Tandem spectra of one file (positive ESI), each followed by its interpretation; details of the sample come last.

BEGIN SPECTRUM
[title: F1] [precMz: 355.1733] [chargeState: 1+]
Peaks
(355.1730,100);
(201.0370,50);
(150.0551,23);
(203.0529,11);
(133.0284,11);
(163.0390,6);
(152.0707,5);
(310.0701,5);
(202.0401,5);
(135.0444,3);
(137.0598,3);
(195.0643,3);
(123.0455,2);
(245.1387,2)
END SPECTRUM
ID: Ion C16H28NaO7+, likely [M+Na]+ of C16H28O7; structure open. Eluted at 2.3 min.
Fragment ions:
- m/z 355.1730 C16H28NaO7+ precursor
- m/z 245.1387 C12H21O5+
- m/z 203.0529 C6H12NaO6+
- m/z 201.0370 C6H10NaO6+
- m/z 163.0390 C9H7O3+
- m/z 137.0598 C8H9O2+
- m/z 135.0444 C8H7O2+
- m/z 133.0284 C8H5O2+

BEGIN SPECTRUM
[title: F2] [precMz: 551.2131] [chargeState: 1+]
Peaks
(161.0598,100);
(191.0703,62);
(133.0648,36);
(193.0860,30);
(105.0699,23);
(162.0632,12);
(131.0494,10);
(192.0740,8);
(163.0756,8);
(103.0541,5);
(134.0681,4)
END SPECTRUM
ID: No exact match. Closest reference: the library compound, COc1ccc(C(OC2OC(CO)C(O)C(O)C2O)C(CO)Oc2ccc(C=CCO)cc2OC)cc1O ([M+H-H2O]+ 521.2017), shifted by +30.0106 (+CH2O). That gives C27H35O12+. Treat the relationship as a lead only. Eluted at 2.3 min.
Fragment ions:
- m/z 193.0860 C11H13O3+
- m/z 191.0703 C11H11O3+
- m/z 163.0756 C10H11O2+
- m/z 161.0598 C10H9O2+
- m/z 133.0648 C9H9O+
- m/z 131.0494 C9H7O+
- m/z 105.0699 C8H9+
- m/z 103.0541 C8H7+

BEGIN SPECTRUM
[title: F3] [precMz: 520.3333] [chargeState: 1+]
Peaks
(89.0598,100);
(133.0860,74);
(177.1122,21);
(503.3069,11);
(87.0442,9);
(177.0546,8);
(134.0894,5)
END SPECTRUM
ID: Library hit: undecaethylene glycol; C22H46O12; [M+NH4]+; OCCOCCOCCOCCOCCOCCOCCOCCOCCOCCOCCO. Eluted at 2.3 min.
Fragment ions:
- m/z 503.3069 C22H47O12+ (NH3 lost)
- m/z 177.1122 C8H17O4+ (piece *CCOCCOCCOCCO)
- m/z 133.0860 C6H13O3+ (piece *CCOCCOCCO)
- m/z 89.0598 C4H9O2+ (piece *CCOCCO)
- m/z 87.0442 C4H7O2+

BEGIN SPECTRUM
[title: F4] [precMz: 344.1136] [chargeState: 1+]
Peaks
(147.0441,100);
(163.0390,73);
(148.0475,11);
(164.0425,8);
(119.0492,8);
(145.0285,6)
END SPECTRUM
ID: Ion formula C18H18NO6+; adduct and structure open. Eluted at 2.3 min.
Fragment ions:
- m/z 163.0390 C9H7O3+
- m/z 147.0441 C9H7O2+
- m/z 145.0285 C9H5O2+
- m/z 119.0492 C8H7O+

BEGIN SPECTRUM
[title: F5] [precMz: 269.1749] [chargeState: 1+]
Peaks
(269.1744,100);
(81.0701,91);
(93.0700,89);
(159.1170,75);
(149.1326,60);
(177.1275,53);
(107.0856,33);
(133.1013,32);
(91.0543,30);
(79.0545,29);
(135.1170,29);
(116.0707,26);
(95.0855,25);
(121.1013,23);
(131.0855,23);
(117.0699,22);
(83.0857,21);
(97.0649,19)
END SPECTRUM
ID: Ion formula C15H25O4+; adduct and structure open. Eluted at 2.3 min.
Fragment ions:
- m/z 269.1744 C15H25O4+ precursor
- m/z 177.1275 C12H17O+ (C3H8O3 lost)
- m/z 159.1170 C12H15+
- m/z 149.1326 C11H17+
- m/z 135.1170 C10H15+
- m/z 133.1013 C10H13+
- m/z 131.0855 C10H11+
- m/z 121.1013 C9H13+
- m/z 117.0699 C9H9+
- m/z 107.0856 C8H11+
- m/z 97.0649 C6H9O+
- m/z 95.0855 C7H11+
- m/z 93.0700 C7H9+
- m/z 91.0543 C7H7+
- m/z 83.0857 C6H11+
- m/z 81.0701 C6H9+
- m/z 79.0545 C6H7+

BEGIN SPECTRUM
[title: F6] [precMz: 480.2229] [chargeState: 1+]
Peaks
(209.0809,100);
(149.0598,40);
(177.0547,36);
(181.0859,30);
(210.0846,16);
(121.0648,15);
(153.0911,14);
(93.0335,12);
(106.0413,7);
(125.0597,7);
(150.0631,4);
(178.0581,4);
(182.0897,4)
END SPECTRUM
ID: Ion C24H34NO9+, likely [M+NH4]+ of C24H30O9; structure open. Eluted at 2.4 min.
Fragment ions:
- m/z 209.0809 C11H13O4+
- m/z 181.0859 C10H13O3+
- m/z 177.0547 C10H9O3+
- m/z 153.0911 C9H13O2+
- m/z 149.0598 C9H9O2+
- m/z 125.0597 C7H9O2+
- m/z 121.0648 C8H9O+
- m/z 93.0335 C6H5O+

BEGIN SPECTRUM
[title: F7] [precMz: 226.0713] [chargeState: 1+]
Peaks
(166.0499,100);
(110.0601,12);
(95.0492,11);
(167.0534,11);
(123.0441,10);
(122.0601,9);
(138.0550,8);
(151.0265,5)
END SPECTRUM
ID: Ion formula C10H12NO5+; adduct and structure open. Eluted at 2.5 min.
Fragment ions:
- m/z 166.0499 C8H8NO3+ (C2H4O2 lost)
- m/z 138.0550 C7H8NO2+ (C3H4O3 lost)
- m/z 123.0441 C7H7O2+
- m/z 122.0601 C7H8NO+
- m/z 110.0601 C6H8NO+
- m/z 95.0492 C6H7O+

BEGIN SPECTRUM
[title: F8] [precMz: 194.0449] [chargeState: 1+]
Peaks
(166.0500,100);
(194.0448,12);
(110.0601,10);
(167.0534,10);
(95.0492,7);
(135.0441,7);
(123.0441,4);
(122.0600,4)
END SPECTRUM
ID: Ion formula C9H8NO4+; adduct and structure open. Eluted at 2.5 min.
Fragment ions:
- m/z 194.0448 C9H8NO4+ precursor
- m/z 166.0500 C8H8NO3+ (CO lost)
- m/z 135.0441 C8H7O2+ (CHNO2 lost)
- m/z 123.0441 C7H7O2+ (C2HNO2 lost)
- m/z 122.0600 C7H8NO+ (C2O3 lost)
- m/z 110.0601 C6H8NO+ (C3O3 lost)
- m/z 95.0492 C6H7O+ (C3HNO3 lost)

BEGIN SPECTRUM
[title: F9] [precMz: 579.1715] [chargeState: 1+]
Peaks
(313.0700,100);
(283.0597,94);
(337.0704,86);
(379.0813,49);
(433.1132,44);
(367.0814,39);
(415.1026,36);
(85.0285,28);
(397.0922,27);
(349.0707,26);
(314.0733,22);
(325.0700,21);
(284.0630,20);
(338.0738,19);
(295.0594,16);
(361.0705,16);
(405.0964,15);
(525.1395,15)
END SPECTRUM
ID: Ion C27H31O14+, likely [M+H]+ of C27H30O14; structure open. Eluted at 2.5 min.
Fragment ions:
- m/z 525.1395 C27H25O11+ (3 H2O lost)
- m/z 433.1132 C21H21O10+
- m/z 415.1026 C21H19O9+
- m/z 397.0922 C21H17O8+
- m/z 367.0814 C20H15O7+
- m/z 337.0704 C19H13O6+
- m/z 325.0700 C18H13O6+
- m/z 313.0700 C17H13O6+
- m/z 295.0594 C17H11O5+
- m/z 283.0597 C16H11O5+
- m/z 85.0285 C4H5O2+

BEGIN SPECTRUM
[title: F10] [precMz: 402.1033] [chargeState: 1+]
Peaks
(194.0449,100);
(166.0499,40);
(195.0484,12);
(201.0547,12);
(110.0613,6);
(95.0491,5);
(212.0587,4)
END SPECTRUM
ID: Ion C16H20NO11+, likely [M+H]+ of C16H19NO11; structure open. Eluted at 2.5 min.
Fragment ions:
- m/z 201.0547 C12H9O3+
- m/z 194.0449 C9H8NO4+
- m/z 166.0499 C8H8NO3+
- m/z 95.0491 C6H7O+

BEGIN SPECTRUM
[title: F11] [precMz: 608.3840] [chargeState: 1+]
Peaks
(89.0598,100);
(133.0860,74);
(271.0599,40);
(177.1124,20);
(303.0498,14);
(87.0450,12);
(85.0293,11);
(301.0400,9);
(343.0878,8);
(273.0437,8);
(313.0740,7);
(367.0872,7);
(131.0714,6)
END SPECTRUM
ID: C26H54O14, seen as [M+NH4]+; assigned to HO-PEG13-OH, OCCOCCOCCOCCOCCOCCOCCOCCOCCOCCOCCOCCOCCO. Eluted at 2.5 min.
Fragment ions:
- m/z 301.0400 C8H13O12+
- m/z 177.1124 C8H17O4+ (piece *CCOCCOCCOCCO)
- m/z 133.0860 C6H13O3+ (piece *CCOCCOCCO)
- m/z 131.0714 C6H11O3+
- m/z 89.0598 C4H9O2+ (piece *CCOCCO)
- m/z 87.0450 C4H7O2+
- m/z 85.0293 C4H5O2+
Candidates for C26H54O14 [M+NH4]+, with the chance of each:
- HO-PEG13-OH, OCCOCCOCCOCCOCCOCCOCCOCCOCCOCCOCCOCCOCCO, p=92%
- none of these, p=8%

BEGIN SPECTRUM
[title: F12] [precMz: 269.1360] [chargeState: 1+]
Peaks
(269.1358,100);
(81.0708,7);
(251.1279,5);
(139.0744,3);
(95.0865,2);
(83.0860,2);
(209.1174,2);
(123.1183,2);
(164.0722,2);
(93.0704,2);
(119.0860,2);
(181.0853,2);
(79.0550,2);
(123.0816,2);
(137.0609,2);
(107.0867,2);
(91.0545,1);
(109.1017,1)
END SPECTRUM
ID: Ion formula C12H22NaO5+; adduct and structure open. Another ion of the same compound would help confirm this. Eluted at 2.5 min.
Fragment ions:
- m/z 269.1358 C12H22NaO5+ precursor
- m/z 209.1174 C12H17O3+ (H5NaO2 lost)
- m/z 181.0853 C10H13O3+ (C2H9NaO2 lost)
- m/z 119.0860 C9H11+
- m/z 109.1017 C8H13+
- m/z 95.0865 C7H11+
- m/z 93.0704 C7H9+
- m/z 91.0545 C7H7+
- m/z 83.0860 C6H11+
- m/z 81.0708 C6H9+
- m/z 79.0550 C6H7+

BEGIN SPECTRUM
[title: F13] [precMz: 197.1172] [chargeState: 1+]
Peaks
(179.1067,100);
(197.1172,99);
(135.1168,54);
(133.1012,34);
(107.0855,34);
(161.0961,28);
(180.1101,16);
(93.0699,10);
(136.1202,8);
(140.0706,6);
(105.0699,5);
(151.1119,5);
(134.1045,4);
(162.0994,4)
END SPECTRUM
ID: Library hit: Loliolide; C11H16O3; [M+H]+; CC1(C)CC(O)CC2(C)OC(=O)C=C12. Eluted at 2.5 min.
Fragment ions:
- m/z 197.1172 C11H17O3+ precursor
- m/z 179.1067 C11H15O2+ (H2O lost)
- m/z 161.0961 C11H13O+ (2 H2O lost)
- m/z 151.1119 C10H15O+ (CH2O2 lost)
- m/z 135.1168 C10H15+ (CH2O3 lost)
- m/z 133.1012 C10H13+ (CH2O2 + H2O lost)
- m/z 107.0855 C8H11+ (C3H6O3 lost)
- m/z 105.0699 C8H9+ (C3H8O3 lost)
- m/z 93.0699 C7H9+

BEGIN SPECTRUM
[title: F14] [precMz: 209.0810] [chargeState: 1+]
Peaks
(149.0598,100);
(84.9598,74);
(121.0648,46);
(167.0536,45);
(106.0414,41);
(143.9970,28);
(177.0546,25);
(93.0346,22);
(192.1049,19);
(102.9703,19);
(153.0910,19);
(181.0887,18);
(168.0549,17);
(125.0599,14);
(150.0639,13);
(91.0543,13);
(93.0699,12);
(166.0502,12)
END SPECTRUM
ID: Ion formula C11H13O4+; adduct and structure open. Eluted at 2.6 min.
Fragment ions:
- m/z 177.0546 C10H9O3+ (CH4O lost)
- m/z 153.0910 C9H13O2+ (C2O2 lost)
- m/z 149.0598 C9H9O2+ (C2H4O2 lost)
- m/z 125.0599 C7H9O2+ (C4H4O2 lost)
- m/z 121.0648 C8H9O+ (C3H4O3 lost)
- m/z 106.0414 C7H6O+•
- m/z 93.0699 C7H9+
- m/z 91.0543 C7H7+

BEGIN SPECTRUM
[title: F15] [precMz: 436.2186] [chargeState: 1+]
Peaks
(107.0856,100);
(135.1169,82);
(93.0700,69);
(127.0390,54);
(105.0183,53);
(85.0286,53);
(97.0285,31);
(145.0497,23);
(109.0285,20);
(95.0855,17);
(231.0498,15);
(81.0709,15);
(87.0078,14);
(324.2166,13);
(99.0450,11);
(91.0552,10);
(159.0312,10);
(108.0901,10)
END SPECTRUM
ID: Ion C19H34NO10+, likely [M+NH4]+ of C19H30O10; structure open. Eluted at 2.6 min.
Fragment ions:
- m/z 324.2166 C18H30NO4+
- m/z 231.0498 C9H11O7+
- m/z 159.0312 C9H5NO2+•
- m/z 145.0497 C6H9O4+
- m/z 135.1169 C10H15+
- m/z 127.0390 C6H7O3+
- m/z 109.0285 C6H5O2+
- m/z 107.0856 C8H11+
- m/z 105.0183 C3H5O4+
- m/z 99.0450 C5H7O2+
- m/z 97.0285 C5H5O2+
- m/z 95.0855 C7H11+
- m/z 93.0700 C7H9+
- m/z 91.0552 C7H7+
- m/z 87.0078 C3H3O3+
- m/z 85.0286 C4H5O2+
- m/z 81.0709 C6H9+
Candidates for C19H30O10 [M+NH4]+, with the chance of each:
- CC(C)C1=CC(OC2OC(COC(=O)CC(=O)O)C(O)C(O)C2O)C(C)(O)CC1, p=11%
- CC(C)C1=C(OC2OC(COC(=O)CC(=O)O)C(O)C(O)C2O)CC(C)(O)CC1, p=4%
- none of these, p=85%

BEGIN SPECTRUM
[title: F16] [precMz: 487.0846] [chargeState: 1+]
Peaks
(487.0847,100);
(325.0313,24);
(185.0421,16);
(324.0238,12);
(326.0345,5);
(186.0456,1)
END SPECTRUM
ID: Ion formula C21H20NaO12+; adduct and structure open. Eluted at 2.6 min.
Fragment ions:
- m/z 487.0847 C21H20NaO12+ precursor
- m/z 325.0313 C15H10NaO7+
- m/z 324.0238 C15H9NaO7+•
- m/z 185.0421 C6H10NaO5+

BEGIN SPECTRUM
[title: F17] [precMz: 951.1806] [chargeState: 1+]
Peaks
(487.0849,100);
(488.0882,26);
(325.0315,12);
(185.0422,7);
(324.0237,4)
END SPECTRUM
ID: Ion formula C42H40NaO24+; adduct and structure open. Class: Flavonoids. Eluted at 2.6 min.
Fragment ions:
- m/z 487.0849 C21H20NaO12+
- m/z 325.0315 C15H10NaO7+
- m/z 185.0422 C6H10NaO5+

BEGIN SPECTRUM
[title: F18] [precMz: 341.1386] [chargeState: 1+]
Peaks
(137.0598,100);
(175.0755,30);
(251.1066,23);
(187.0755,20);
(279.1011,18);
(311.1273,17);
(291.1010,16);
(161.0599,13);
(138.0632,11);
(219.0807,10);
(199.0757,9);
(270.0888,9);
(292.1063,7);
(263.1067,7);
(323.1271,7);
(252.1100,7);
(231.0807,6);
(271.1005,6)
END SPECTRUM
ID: Ion formula C20H21O5+; adduct and structure open. Eluted at 2.7 min.
Fragment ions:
- m/z 323.1271 C20H19O4+ (H2O lost)
- m/z 311.1273 C19H19O4+ (CH2O lost)
- m/z 291.1010 C19H15O3+ (CH6O2 lost)
- m/z 279.1011 C18H15O3+ (C2H6O2 lost)
- m/z 263.1067 C18H15O2+ (C2H6O3 lost)
- m/z 251.1066 C17H15O2+ (C3H6O3 lost)
- m/z 231.0807 C17H11O+
- m/z 219.0807 C16H11O+
- m/z 199.0757 C13H11O2+
- m/z 187.0755 C12H11O2+
- m/z 175.0755 C11H11O2+
- m/z 161.0599 C10H9O2+
- m/z 137.0598 C8H9O2+

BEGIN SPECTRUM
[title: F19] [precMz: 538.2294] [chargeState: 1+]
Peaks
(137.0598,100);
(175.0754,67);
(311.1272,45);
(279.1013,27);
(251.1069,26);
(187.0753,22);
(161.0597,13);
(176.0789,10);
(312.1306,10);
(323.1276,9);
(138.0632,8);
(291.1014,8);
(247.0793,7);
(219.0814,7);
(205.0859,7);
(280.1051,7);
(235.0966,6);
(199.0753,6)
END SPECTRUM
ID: C26H32O11, [M+NH4]+: Dehydrodiconiferyl alcohol 4-O-beta-D-glucopyranoside or an isomer (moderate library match). COc1cc(C2Oc3c(OC)cc(C=CCO)cc3C2CO)ccc1OC1OC(CO)C(O)C(O)C1O. Eluted at 2.7 min.
Fragment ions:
- m/z 311.1272 C19H19O4+
- m/z 291.1014 C19H15O3+
- m/z 279.1013 C18H15O3+
- m/z 251.1069 C17H15O2+
- m/z 219.0814 C16H11O+
- m/z 205.0859 C12H13O3+
- m/z 199.0753 C13H11O2+
- m/z 187.0753 C12H11O2+
- m/z 175.0754 C11H11O2+
- m/z 161.0597 C10H9O2+
- m/z 137.0598 C8H9O2+

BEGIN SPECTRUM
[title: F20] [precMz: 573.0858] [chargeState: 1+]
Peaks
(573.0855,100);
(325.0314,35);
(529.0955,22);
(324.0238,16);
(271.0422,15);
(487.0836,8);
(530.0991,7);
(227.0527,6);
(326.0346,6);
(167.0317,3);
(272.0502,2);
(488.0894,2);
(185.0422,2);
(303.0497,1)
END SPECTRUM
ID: C24H22O15, [M+Na]+: Quercetin 3-O-malonylglucoside or an isomer (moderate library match). C(C(=O)O)C(=O)OCC1OC(Oc2c(-c3ccc(O)c(O)c3)oc3cc(O)cc(O)c3c2=O)C(O)C(O)C1O. Eluted at 2.7 min.
Fragment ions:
- m/z 573.0855 C24H22NaO15+ precursor
- m/z 529.0955 C23H22NaO13+ (CO2 lost)
- m/z 487.0836 C21H20NaO12+ (C3H2O3 lost)
- m/z 325.0314 C15H10NaO7+
- m/z 324.0238 C15H9NaO7+•
- m/z 303.0497 C15H11O7+
- m/z 271.0422 C9H12NaO8+
- m/z 227.0527 C8H12NaO6+
- m/z 185.0422 C6H10NaO5+
- m/z 167.0317 C6H8NaO4+

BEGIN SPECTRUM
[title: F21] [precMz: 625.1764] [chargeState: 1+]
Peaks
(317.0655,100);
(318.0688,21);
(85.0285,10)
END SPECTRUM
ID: Putatively isorhamnetin-3-O-rutinoside (C28H32O16, [M+H]+): COc1cc(-c2oc3cc(O)cc(O)c3c(=O)c2OC2OC(COC3OC(C)C(O)C(O)C3O)C(O)C(O)C2O)ccc1O Could also be Isorhamnetin 3-O-neohesperidoside (COc1cc(-c2oc3cc(O)cc(O)c3c(=O)c2OC2OC(CO)C(O)C(O)C2OC2OC(C)C(O)C(O)C2O)ccc1O). Eluted at 2.7 min.
Fragment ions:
- m/z 317.0655 C16H13O7+
- m/z 85.0285 C4H5O2+

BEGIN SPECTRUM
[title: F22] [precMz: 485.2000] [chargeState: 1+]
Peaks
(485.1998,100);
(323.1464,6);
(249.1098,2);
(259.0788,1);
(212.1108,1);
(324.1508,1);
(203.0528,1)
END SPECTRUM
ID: Ion C21H34NaO11+, likely [M+Na]+ of C21H34O11; structure open. Eluted at 2.7 min.
Fragment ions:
- m/z 485.1998 C21H34NaO11+ precursor
- m/z 323.1464 C15H24NaO6+
- m/z 259.0788 C9H16NaO7+
- m/z 249.1098 C12H18NaO4+
- m/z 203.0528 C6H12NaO6+

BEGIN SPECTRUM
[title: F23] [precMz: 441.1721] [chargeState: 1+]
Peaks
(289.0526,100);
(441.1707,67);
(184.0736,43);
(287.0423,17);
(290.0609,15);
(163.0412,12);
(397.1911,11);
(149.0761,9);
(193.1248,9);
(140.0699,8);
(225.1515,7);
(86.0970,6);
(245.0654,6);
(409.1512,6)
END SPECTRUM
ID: Unassigned. Eluted at 2.8 min.

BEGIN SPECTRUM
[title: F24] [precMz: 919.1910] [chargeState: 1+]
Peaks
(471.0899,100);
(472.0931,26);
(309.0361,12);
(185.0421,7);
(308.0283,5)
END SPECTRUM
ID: Ion formula C42H40NaO22+; adduct and structure open. Eluted at 2.8 min.
Fragment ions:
- m/z 471.0899 C21H20NaO11+
- m/z 309.0361 C15H10NaO6+
- m/z 185.0421 C6H10NaO5+

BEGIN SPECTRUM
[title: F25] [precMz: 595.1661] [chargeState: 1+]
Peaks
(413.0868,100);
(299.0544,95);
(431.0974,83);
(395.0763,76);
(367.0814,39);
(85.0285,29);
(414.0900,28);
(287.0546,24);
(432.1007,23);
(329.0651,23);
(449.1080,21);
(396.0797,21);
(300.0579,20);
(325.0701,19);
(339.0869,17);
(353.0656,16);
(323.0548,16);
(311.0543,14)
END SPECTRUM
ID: Ion formula C27H31O15+; adduct and structure open. Eluted at 2.8 min.
Fragment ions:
- m/z 449.1080 C21H21O11+
- m/z 431.0974 C21H19O10+
- m/z 413.0868 C21H17O9+
- m/z 367.0814 C20H15O7+
- m/z 353.0656 C19H13O7+
- m/z 339.0869 C19H15O6+
- m/z 329.0651 C17H13O7+
- m/z 325.0701 C18H13O6+
- m/z 323.0548 C18H11O6+
- m/z 311.0543 C17H11O6+
- m/z 299.0544 C16H11O6+
- m/z 287.0546 C15H11O6+
- m/z 85.0285 C4H5O2+

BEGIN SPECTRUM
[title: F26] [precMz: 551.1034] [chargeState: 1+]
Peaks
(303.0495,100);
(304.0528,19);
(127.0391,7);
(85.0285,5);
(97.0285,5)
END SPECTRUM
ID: Ion C24H23O15+, likely [M+H]+ of C24H22O15; structure open. Class: Flavonoids. Eluted at 2.8 min.
Fragment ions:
- m/z 303.0495 C15H11O7+
- m/z 127.0391 C6H7O3+
- m/z 97.0285 C5H5O2+
- m/z 85.0285 C4H5O2+

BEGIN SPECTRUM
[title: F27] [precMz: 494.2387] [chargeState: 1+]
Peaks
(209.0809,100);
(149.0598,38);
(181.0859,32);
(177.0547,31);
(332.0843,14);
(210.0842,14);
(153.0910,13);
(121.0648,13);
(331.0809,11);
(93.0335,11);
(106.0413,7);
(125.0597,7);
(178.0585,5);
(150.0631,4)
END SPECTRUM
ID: Ion C25H36NO9+, likely [M+NH4]+ of C25H32O9; structure open. Eluted at 2.8 min.
Fragment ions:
- m/z 209.0809 C11H13O4+
- m/z 181.0859 C10H13O3+
- m/z 177.0547 C10H9O3+
- m/z 153.0910 C9H13O2+
- m/z 149.0598 C9H9O2+
- m/z 125.0597 C7H9O2+
- m/z 121.0648 C8H9O+
- m/z 93.0335 C6H5O+
Candidates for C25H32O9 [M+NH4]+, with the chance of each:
- COc1cc(C(OC(C)=O)C(C)Oc2c(OC)cc(C=CCO)cc2OC)cc(OC)c1OC, p=12%
- none of these, p=88%

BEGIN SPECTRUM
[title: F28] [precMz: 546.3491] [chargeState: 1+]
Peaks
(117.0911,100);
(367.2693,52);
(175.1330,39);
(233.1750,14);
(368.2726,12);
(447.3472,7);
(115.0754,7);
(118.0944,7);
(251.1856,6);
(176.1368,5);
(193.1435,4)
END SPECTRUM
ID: Ion C24H52NO12+, likely [M+NH4]+ of C24H48O12; structure open. Eluted at 2.8 min.
Fragment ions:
- m/z 367.2693 C18H39O7+
- m/z 251.1856 C12H27O5+
- m/z 233.1750 C12H25O4+
- m/z 193.1435 C9H21O4+
- m/z 175.1330 C9H19O3+
- m/z 117.0911 C6H13O2+
- m/z 115.0754 C6H11O2+
Candidates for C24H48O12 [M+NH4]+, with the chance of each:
- CC(CO)OCC(C)OCC(C)OCC(C)OCC(C)OCC(C)OC1OC(CO)C(O)C(O)C1O (in silico), p=8%
- CC(O)COC(C)COC(C)COC(C)COC(C)COC(C)COC1OC(CO)C(O)C(O)C1O (in silico), p=8%
- none of these, p=84%

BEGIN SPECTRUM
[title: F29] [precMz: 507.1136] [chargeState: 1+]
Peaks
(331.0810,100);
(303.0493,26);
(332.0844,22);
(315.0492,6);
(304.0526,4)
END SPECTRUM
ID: Tentative: 7-GlcA tricin (C23H22O13, [M+H]+), c1c(-c2cc(=O)c3c(O)cc(OC4OC(C(=O)O)C(O)C(O)C4O)cc3o2)cc(OC)c(O)c1OC, or a close isomer. Alternative with the same formula: COc1cc(-c2oc3cc(OC4OC(C(=O)O)C(O)C(O)C4O)cc(O)c3c(=O)c2OC)ccc1O. Eluted at 2.9 min.
Fragment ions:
- m/z 331.0810 C17H15O7+
- m/z 315.0492 C16H11O7+

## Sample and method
Species: Zea mays
Acquired on: Q-Exactive
Preparation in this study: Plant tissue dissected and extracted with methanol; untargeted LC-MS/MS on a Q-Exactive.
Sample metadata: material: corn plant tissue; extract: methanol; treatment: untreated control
Project: Corn-Bacillus Interaction V
Keywords: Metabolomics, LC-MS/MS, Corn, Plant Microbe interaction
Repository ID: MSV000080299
